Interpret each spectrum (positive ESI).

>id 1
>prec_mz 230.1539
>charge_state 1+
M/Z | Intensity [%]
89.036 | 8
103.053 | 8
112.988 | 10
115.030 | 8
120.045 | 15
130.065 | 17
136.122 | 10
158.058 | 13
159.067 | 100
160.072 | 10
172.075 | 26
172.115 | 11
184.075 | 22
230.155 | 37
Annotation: Likely formula C15H19NO ([M+H]+, ion C15H20NO+). Class: Quinolines and derivatives. It comes off at 5.0 min.
Annotated peaks: m/z 230.155 C15H20NO+ (precursor); m/z 172.075 C11H10NO+ (C4H10 lost); m/z 130.065 C9H8N+ (C6H12O lost); m/z 120.045 C7H6NO+ (C8H14 lost)
Possible structures for C15H19NO [M+H]+ (probability): 2-hexyl-1H-quinolin-4-one, CCCCCCc1cc(=O)c2ccccc2[nH]1 (in silico): 0.11; 2-(2,3-dimethylbutyl)quinoline-4-one, CC(C)C(C)Cc1cc(=O)c2ccccc2[nH]1: 0.04; none of these: 0.85

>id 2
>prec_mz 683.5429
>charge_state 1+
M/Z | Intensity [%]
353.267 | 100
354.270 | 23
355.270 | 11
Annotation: Ion formula C38H76NaO8+; adduct and structure open. It comes off at 8.3 min.

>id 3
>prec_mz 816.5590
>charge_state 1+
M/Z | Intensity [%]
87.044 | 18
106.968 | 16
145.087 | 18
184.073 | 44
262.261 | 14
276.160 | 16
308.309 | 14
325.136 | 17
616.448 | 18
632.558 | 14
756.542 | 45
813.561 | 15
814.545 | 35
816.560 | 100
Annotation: Formula only (level 4): ion C47H79NO8P+; adduct uncertain. It comes off at 10.8 min.
Annotated peaks: m/z 816.560 C47H79NO8P+ (precursor); m/z 616.448 C37H63NO4P+; m/z 276.160 C16H22NO3+; m/z 184.073 C5H15NO4P+; m/z 87.044 C4H7O2+

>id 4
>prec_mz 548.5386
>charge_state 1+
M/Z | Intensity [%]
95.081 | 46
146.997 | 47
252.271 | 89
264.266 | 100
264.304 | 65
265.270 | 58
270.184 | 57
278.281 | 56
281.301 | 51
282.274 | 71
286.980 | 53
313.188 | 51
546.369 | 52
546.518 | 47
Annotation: Fragments are those of a ceramide. Mass fits Cer 36:1;O2, C36H71NO3, as [M+H-H2O]+. Only the total of carbons and double bonds is known. It comes off at 11.0 min.

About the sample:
Organism listed for the study: Homo sapiens
MS platform: maXis
Preparation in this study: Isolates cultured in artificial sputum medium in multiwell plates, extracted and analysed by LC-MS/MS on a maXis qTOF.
Material: culture
Medium: artificial sputum medium
Data set: CF Strains ASM Media
MassIVE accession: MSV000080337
